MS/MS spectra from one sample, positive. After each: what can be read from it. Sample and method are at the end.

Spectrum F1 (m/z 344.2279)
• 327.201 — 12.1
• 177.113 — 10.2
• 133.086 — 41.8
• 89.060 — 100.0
Best structure, with high confidence: heptaethylene glycol, OCCOCCOCCOCCOCCOCCOCCO (C14H30O8, [M+NH4]+). Estimated probability 0.96. Eluted at 409 s.
Fragment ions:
89.060: C4H9O2+
133.086: C6H13O3+
177.113: C8H17O4+
327.201: C14H31O8+ (NH3 lost)
Structure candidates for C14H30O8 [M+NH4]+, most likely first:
heptaethylene glycol, OCCOCCOCCOCCOCCOCCOCCO 0.96
other 0.04

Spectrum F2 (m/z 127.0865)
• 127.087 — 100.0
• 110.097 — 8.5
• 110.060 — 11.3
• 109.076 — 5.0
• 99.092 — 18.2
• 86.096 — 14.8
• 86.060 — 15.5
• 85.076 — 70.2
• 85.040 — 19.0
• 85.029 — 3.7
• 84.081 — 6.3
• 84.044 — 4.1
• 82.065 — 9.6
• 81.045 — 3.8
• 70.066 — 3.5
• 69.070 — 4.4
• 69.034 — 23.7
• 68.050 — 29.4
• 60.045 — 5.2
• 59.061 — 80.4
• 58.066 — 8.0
Composition C6H11N2O+; not identified further. Estimated probability 1.00. Eluted at 452 s.
Fragment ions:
58.066: C3H8N+ (C3H3NO lost)
59.061: C2H7N2+ (C4H4O lost)
60.045: C2H6NO+ (C4H5N lost)
68.050: C4H6N+ (C2H5NO lost)
69.034: C4H5O+ (C2H6N2 lost)
69.070: C5H9+ (CH2N2O lost)
70.066: C4H8N+ (C2H3NO lost)
81.045: C4H5N2+ (C2H6O lost)
82.065: C5H8N+ (CH3NO lost)
84.044: C4H6NO+ (C2H5N lost)
84.081: C5H10N+ (HNCO lost)
85.040: C3H5N2O+ (C3H6 lost)
85.076: C4H9N2+ (C2H2O lost)
86.060: C4H8NO+ (C2H3N lost)
99.092: C5H11N2+ (CO lost)
109.076: C6H9N2+ (H2O lost)
110.060: C6H8NO+ (NH3 lost)
127.087: C6H11N2O+ (precursor)

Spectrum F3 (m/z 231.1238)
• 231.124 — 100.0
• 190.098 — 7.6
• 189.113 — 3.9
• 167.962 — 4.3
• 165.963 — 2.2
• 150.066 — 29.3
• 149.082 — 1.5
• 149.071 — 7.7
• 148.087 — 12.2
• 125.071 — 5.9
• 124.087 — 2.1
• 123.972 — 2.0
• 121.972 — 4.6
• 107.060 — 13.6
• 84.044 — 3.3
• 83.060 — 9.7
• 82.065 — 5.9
Likely formula C12H14N4O ([M+H]+, ion C12H15N4O+). Estimated probability 0.95. Eluted at 408 s.
Fragment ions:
82.065: C5H8N+
83.060: C4H7N2+
84.044: C4H6NO+
107.060: C6H7N2+
124.087: C6H10N3+
125.071: C6H9N2O+
148.087: C8H10N3+ (C4H5NO lost)
149.071: C8H9N2O+ (C4H6N2 lost)
149.082: C7H9N4+ (C5H6O lost)
150.066: C7H8N3O+ (C5H7N lost)
189.113: C10H13N4+ (C2H2O lost)
190.098: C10H12N3O+ (C2H3N lost)
231.124: C12H15N4O+ (precursor)
Structure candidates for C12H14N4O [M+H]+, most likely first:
Cc1cc(-n2c(C)nc(C)cc2=O)nc(C)n1 (in silico) 0.06
Cc1cc(N2N=C(C3CC3)CC2=O)nc(C)n1 0.04
other 0.90

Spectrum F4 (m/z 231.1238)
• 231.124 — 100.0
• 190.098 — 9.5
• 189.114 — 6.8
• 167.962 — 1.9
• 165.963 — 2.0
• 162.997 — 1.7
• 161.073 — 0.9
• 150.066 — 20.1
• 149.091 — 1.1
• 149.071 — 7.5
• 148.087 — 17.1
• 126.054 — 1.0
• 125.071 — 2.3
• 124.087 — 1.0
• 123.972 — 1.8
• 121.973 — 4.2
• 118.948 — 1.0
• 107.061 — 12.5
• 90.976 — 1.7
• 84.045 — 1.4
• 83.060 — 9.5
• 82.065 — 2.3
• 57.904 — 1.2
Composition C12H15N4O+; not identified further. Estimated probability 0.97. Eluted at 418 s.
Fragment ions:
82.065: C5H8N+
83.060: C4H7N2+
84.045: C4H6NO+
107.061: C6H7N2+
124.087: C6H10N3+
125.071: C6H9N2O+
148.087: C8H10N3+ (C4H5NO lost)
149.071: C8H9N2O+ (C4H6N2 lost)
150.066: C7H8N3O+ (C5H7N lost)
189.114: C10H13N4+ (C2H2O lost)
190.098: C10H12N3O+ (C2H3N lost)
231.124: C12H15N4O+ (precursor)

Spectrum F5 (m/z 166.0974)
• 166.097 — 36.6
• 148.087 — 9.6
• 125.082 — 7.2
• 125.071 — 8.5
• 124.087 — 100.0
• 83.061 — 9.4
Likely formula C8H11N3O ([M+H]+, ion C8H12N3O+). Estimated probability 0.89. Eluted at 446 s.
Fragment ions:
83.061: C4H7N2+ (C4H5NO lost)
124.087: C6H10N3+ (C2H2O lost)
125.071: C6H9N2O+ (C2H3N lost)
148.087: C8H10N3+ (H2O lost)
166.097: C8H12N3O+ (precursor)
Structure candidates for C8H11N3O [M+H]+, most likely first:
N-(2,5-dimethylpyrimidin-4-yl)acetamide, CC(=O)Nc1nc(C)ncc1C (in silico) 0.09
CC(=O)Nc1cnc(C)nc1C (in silico) 0.04
CC(=O)Nc1nc(C)cnc1C (in silico) 0.04
other 0.83

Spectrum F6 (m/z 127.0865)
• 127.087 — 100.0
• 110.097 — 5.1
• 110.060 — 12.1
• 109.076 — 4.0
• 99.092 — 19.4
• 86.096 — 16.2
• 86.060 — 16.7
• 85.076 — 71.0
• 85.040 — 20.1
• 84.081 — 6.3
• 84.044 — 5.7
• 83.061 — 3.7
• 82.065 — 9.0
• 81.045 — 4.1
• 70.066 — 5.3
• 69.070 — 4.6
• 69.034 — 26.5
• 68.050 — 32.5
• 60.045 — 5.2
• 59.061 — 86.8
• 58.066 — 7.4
Composition C6H11N2O+; not identified further. Estimated probability 1.00. Eluted at 462 s.
Fragment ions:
58.066: C3H8N+ (C3H3NO lost)
59.061: C2H7N2+ (C4H4O lost)
60.045: C2H6NO+ (C4H5N lost)
68.050: C4H6N+ (C2H5NO lost)
69.034: C4H5O+ (C2H6N2 lost)
69.070: C5H9+ (CH2N2O lost)
70.066: C4H8N+ (C2H3NO lost)
81.045: C4H5N2+ (C2H6O lost)
82.065: C5H8N+ (CH3NO lost)
83.061: C4H7N2+ (C2H4O lost)
84.044: C4H6NO+ (C2H5N lost)
84.081: C5H10N+ (HNCO lost)
85.040: C3H5N2O+ (C3H6 lost)
85.076: C4H9N2+ (C2H2O lost)
86.060: C4H8NO+ (C2H3N lost)
99.092: C5H11N2+ (CO lost)
109.076: C6H9N2+ (H2O lost)
110.060: C6H8NO+ (NH3 lost)
127.087: C6H11N2O+ (precursor)

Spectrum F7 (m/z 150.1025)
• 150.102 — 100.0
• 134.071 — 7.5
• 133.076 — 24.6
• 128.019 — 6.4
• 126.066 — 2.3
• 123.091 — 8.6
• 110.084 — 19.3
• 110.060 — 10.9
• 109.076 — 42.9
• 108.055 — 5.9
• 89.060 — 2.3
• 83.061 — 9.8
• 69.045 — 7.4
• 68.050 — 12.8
Composition C8H12N3+; not identified further. Estimated probability 1.00. Eluted at 425 s.
Fragment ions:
68.050: C4H6N+ (C4H6N2 lost)
69.045: C3H5N2+ (C5H7N lost)
83.061: C4H7N2+ (C4H5N lost)
108.055: C5H6N3+ (C3H6 lost)
109.076: C6H9N2+ (C2H3N lost)
123.091: C7H11N2+ (HCN lost)
133.076: C8H9N2+ (NH3 lost)
134.071: C7H8N3+ (CH4 lost)
150.102: C8H12N3+ (precursor)

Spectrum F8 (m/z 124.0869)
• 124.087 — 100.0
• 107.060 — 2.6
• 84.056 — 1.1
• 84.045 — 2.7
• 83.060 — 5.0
Composition C6H10N3+; not identified further. Estimated probability 1.00. Eluted at 429 s.
Fragment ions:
83.060: C4H7N2+ (C2H3N lost)
84.056: C3H6N3+ (C3H4 lost)
107.060: C6H7N2+ (NH3 lost)
124.087: C6H10N3+ (precursor)

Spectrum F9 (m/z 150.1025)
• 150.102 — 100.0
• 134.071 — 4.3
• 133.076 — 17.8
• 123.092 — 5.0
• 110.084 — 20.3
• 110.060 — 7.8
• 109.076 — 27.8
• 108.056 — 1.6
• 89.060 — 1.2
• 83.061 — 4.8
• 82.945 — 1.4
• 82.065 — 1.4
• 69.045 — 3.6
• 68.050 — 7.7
Composition C8H12N3+; not identified further. Estimated probability 1.00. Eluted at 435 s.
Fragment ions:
68.050: C4H6N+ (C4H6N2 lost)
69.045: C3H5N2+ (C5H7N lost)
82.065: C5H8N+ (C3H4N2 lost)
83.061: C4H7N2+ (C4H5N lost)
108.056: C5H6N3+ (C3H6 lost)
109.076: C6H9N2+ (C2H3N lost)
123.092: C7H11N2+ (HCN lost)
133.076: C8H9N2+ (NH3 lost)
134.071: C7H8N3+ (CH4 lost)
150.102: C8H12N3+ (precursor)

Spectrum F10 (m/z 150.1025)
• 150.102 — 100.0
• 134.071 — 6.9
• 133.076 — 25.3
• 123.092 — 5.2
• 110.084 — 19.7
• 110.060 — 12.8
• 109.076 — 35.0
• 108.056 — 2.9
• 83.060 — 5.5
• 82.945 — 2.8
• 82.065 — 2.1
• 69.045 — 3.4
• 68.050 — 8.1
Composition C8H12N3+; not identified further. Estimated probability 1.00. Eluted at 447 s.
Fragment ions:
68.050: C4H6N+ (C4H6N2 lost)
69.045: C3H5N2+ (C5H7N lost)
82.065: C5H8N+ (C3H4N2 lost)
83.060: C4H7N2+ (C4H5N lost)
108.056: C5H6N3+ (C3H6 lost)
109.076: C6H9N2+ (C2H3N lost)
123.092: C7H11N2+ (HCN lost)
133.076: C8H9N2+ (NH3 lost)
134.071: C7H8N3+ (CH4 lost)
150.102: C8H12N3+ (precursor)

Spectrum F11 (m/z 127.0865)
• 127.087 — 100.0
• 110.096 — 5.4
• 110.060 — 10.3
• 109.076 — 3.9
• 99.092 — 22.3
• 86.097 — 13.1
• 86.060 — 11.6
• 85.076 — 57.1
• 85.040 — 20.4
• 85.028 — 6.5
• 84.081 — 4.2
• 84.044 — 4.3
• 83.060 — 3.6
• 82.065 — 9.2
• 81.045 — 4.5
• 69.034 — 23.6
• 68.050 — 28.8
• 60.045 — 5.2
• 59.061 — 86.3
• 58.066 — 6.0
Composition C6H11N2O+; not identified further. Estimated probability 1.00. Eluted at 441 s.
Fragment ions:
58.066: C3H8N+ (C3H3NO lost)
59.061: C2H7N2+ (C4H4O lost)
60.045: C2H6NO+ (C4H5N lost)
68.050: C4H6N+ (C2H5NO lost)
69.034: C4H5O+ (C2H6N2 lost)
81.045: C4H5N2+ (C2H6O lost)
82.065: C5H8N+ (CH3NO lost)
83.060: C4H7N2+ (C2H4O lost)
84.044: C4H6NO+ (C2H5N lost)
84.081: C5H10N+ (HNCO lost)
85.040: C3H5N2O+ (C3H6 lost)
85.076: C4H9N2+ (C2H2O lost)
86.060: C4H8NO+ (C2H3N lost)
99.092: C5H11N2+ (CO lost)
109.076: C6H9N2+ (H2O lost)
110.060: C6H8NO+ (NH3 lost)
127.087: C6H11N2O+ (precursor)

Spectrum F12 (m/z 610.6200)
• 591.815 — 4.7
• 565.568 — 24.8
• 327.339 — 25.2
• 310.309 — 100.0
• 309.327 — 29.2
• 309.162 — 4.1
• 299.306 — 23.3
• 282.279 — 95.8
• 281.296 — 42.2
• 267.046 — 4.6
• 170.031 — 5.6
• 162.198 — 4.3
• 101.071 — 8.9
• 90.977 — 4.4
No annotation. Eluted at 437 s.

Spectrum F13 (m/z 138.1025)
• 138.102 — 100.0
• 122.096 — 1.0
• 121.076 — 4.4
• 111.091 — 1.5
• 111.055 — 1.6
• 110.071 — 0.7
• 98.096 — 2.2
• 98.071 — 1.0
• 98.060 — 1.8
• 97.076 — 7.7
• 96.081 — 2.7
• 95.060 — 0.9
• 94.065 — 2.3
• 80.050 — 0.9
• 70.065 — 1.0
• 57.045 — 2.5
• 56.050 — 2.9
Composition C7H12N3+; not identified further. Estimated probability 1.00. Eluted at 460 s.
Fragment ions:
56.050: C3H6N+ (C4H6N2 lost)
57.045: C2H5N2+ (C5H7N lost)
70.065: C4H8N+ (C3H4N2 lost)
80.050: C5H6N+ (C2H6N2 lost)
94.065: C6H8N+ (CH4N2 lost)
95.060: C5H7N2+ (C2H5N lost)
96.081: C6H10N+ (CH2N2 lost)
97.076: C5H9N2+ (C2H3N lost)
98.071: C4H8N3+ (C3H4 lost)
98.096: C6H12N+ (CN2 lost)
110.071: C5H8N3+ (C2H4 lost)
111.091: C6H11N2+ (HCN lost)
121.076: C7H9N2+ (NH3 lost)
138.102: C7H12N3+ (precursor)

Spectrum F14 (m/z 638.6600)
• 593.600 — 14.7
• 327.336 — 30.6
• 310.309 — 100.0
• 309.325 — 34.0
Not annotated. Eluted at 423 s.

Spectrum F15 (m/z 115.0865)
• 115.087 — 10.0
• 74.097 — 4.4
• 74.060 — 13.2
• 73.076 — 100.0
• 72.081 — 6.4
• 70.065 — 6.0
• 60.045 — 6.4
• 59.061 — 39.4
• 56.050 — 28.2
Likely formula C5H10N2O ([M+H]+, ion C5H11N2O+). Estimated probability 0.90. Eluted at 433 s.
Fragment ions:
56.050: C3H6N+ (C2H5NO lost)
59.061: C2H7N2+ (C3H4O lost)
60.045: C2H6NO+ (C3H5N lost)
70.065: C4H8N+ (CH3NO lost)
72.081: C4H10N+ (HNCO lost)
73.076: C3H9N2+ (C2H2O lost)
74.060: C3H8NO+ (C2H3N lost)
115.087: C5H11N2O+ (precursor)
Structure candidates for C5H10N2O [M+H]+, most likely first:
N-(1-aminopropylidene)acetamide, CCC(N)=NC(C)=O 0.11
N-ethanimidoyl-N-methylacetamide, CC(=N)N(C)C(C)=O 0.05
other 0.84

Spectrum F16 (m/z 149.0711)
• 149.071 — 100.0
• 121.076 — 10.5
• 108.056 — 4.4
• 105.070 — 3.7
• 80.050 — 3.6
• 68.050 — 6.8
Likely formula C8H8N2O ([M+H]+, ion C8H9N2O+). Estimated probability 0.94. Eluted at 409 s.
Fragment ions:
68.050: C4H6N+ (C4H3NO lost)
80.050: C5H6N+ (C3H3NO lost)
121.076: C7H9N2+ (CO lost)
149.071: C8H9N2O+ (precursor)
Structure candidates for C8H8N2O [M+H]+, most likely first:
3-(1H-pyrrol-2-yl)-1,3-dihydropyrrol-2-one, O=C1NC=CC1c1ccc[nH]1 0.08
6,7-dihydro-5H-pyrrolo[2,3-c]azepin-8-one, O=C1NCCC=C2C=CN=C12 0.03
other 0.89

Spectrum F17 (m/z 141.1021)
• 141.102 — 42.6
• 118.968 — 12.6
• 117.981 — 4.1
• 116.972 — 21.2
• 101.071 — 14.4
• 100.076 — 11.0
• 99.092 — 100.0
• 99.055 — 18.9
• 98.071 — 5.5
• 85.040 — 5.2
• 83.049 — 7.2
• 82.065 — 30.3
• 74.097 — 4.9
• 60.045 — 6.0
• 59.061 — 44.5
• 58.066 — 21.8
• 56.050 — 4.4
Composition C7H13N2O+; not identified further. Estimated probability 1.00. Eluted at 449 s.
Fragment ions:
56.050: C3H6N+ (C4H7NO lost)
58.066: C3H8N+ (C4H5NO lost)
59.061: C2H7N2+ (C5H6O lost)
60.045: C2H6NO+ (C5H7N lost)
74.097: C4H12N+ (C3HNO lost)
82.065: C5H8N+ (C2H5NO lost)
83.049: C5H7O+ (C2H6N2 lost)
85.040: C3H5N2O+ (C4H8 lost)
99.055: C4H7N2O+ (C3H6 lost)
99.092: C5H11N2+ (C2H2O lost)
100.076: C5H10NO+ (C2H3N lost)
101.071: C4H9N2O+ (C3H4 lost)
141.102: C7H13N2O+ (precursor)

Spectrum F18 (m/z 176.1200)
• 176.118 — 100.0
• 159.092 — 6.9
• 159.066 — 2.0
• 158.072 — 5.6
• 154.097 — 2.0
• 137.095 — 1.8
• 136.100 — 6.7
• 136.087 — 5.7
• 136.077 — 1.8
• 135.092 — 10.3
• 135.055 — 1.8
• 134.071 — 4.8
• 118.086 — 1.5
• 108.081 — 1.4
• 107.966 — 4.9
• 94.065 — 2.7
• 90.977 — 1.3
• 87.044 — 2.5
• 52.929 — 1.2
Composition C10H14N3+; not identified further. Estimated probability 0.91. Eluted at 455 s.
Fragment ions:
94.065: C6H8N+ (C4H6N2 lost)
108.081: C7H10N+ (C3H4N2 lost)
134.071: C7H8N3+ (C3H6 lost)
135.092: C8H11N2+ (C2H3N lost)
136.087: C7H10N3+ (C3H4 lost)
136.100: C8H12N2+•
137.095: C7H11N3+•
159.092: C10H11N2+ (NH3 lost)
176.118: C10H14N3+ (precursor)

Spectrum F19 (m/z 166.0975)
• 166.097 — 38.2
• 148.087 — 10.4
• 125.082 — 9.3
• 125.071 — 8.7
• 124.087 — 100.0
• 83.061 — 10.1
Likely formula C8H11N3O ([M+H]+, ion C8H12N3O+). Estimated probability 0.89. Eluted at 456 s.
Fragment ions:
83.061: C4H7N2+ (C4H5NO lost)
124.087: C6H10N3+ (C2H2O lost)
125.071: C6H9N2O+ (C2H3N lost)
148.087: C8H10N3+ (H2O lost)
166.097: C8H12N3O+ (precursor)
Structure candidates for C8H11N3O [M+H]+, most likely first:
N-(2,5-dimethylpyrimidin-4-yl)acetamide, CC(=O)Nc1nc(C)ncc1C (in silico) 0.09
CC(=O)Nc1cnc(C)nc1C (in silico) 0.04
CC(=O)Nc1nc(C)cnc1C (in silico) 0.04
other 0.83

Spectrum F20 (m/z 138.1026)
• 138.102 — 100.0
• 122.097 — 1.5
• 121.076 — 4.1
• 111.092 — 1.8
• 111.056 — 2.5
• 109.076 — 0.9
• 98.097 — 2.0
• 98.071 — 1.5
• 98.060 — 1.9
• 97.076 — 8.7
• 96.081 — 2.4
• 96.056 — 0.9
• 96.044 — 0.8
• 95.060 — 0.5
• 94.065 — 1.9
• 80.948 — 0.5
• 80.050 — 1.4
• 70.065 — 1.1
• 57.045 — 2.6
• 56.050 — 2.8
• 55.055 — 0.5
Composition C7H12N3+; not identified further. Estimated probability 1.00. Eluted at 449 s.
Fragment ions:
55.055: C4H7+ (C3H5N3 lost)
56.050: C3H6N+ (C4H6N2 lost)
57.045: C2H5N2+ (C5H7N lost)
70.065: C4H8N+ (C3H4N2 lost)
80.050: C5H6N+ (C2H6N2 lost)
94.065: C6H8N+ (CH4N2 lost)
95.060: C5H7N2+ (C2H5N lost)
96.056: C4H6N3+ (C3H6 lost)
96.081: C6H10N+ (CH2N2 lost)
97.076: C5H9N2+ (C2H3N lost)
98.071: C4H8N3+ (C3H4 lost)
98.097: C6H12N+ (CN2 lost)
109.076: C6H9N2+ (CH3N lost)
111.092: C6H11N2+ (HCN lost)
121.076: C7H9N2+ (NH3 lost)
138.102: C7H12N3+ (precursor)

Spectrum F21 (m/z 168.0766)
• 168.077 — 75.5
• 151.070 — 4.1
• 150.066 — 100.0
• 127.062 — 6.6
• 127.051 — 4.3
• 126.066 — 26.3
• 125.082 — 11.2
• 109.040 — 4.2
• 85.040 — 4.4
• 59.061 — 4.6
Likely formula C7H9N3O2 ([M+H]+, ion C7H10N3O2+). Estimated probability 0.97. Eluted at 412 s.
Fragment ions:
59.061: C2H7N2+
85.040: C3H5N2O+ (C4H5NO lost)
109.040: C5H5N2O+ (C2H5NO lost)
126.066: C5H8N3O+ (C2H2O lost)
127.051: C5H7N2O2+ (C2H3N lost)
150.066: C7H8N3O+ (H2O lost)
168.077: C7H10N3O2+ (precursor)
Structure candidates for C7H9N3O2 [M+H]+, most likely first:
N-(6-methoxypyrimidin-4-yl)acetamide, COc1cc(NC(C)=O)ncn1 0.06
CC(=O)c1c(N)nc(C)[nH]c1=O (in silico) 0.04
N-(2-methyl-6-oxo-1H-pyrimidin-4-yl)acetamide, CC(=O)Nc1cc(=O)[nH]c(C)n1 (in silico) 0.03
other 0.87

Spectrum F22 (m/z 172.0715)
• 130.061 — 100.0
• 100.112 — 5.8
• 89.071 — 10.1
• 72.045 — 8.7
Likely formula C6H9N3O3 ([M+H]+, ion C6H10N3O3+). Estimated probability 0.98. Eluted at 423 s.
Fragment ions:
72.045: C3H6NO+
89.071: C3H9N2O+ (C3HNO2 lost)
130.061: C4H8N3O2+ (C2H2O lost)
Structure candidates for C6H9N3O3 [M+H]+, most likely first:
CC(=O)NC1CNC(=O)NC1=O (in silico) 0.09
N-(4-methyl-2,5-dioxoimidazolidin-4-yl)acetamide, CC(=O)NC1(C)NC(=O)NC1=O 0.08
N-[(2,5-dioxoimidazolidin-4-yl)methyl]acetamide, CC(=O)NCC1NC(=O)NC1=O 0.07
N-(3-methyl-2,5-dioxoimidazolidin-4-yl)acetamide, CC(=O)NC1C(=O)NC(=O)N1C 0.05
other 0.71

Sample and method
Source given for the study: environmental samples
Mass spectrometer: Q Exactive
Study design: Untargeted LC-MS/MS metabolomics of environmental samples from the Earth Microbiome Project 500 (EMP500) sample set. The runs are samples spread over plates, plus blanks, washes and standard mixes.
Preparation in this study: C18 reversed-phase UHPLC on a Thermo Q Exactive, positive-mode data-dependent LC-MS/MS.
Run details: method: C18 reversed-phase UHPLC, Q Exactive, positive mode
Title: EMP 500 Metabolomics
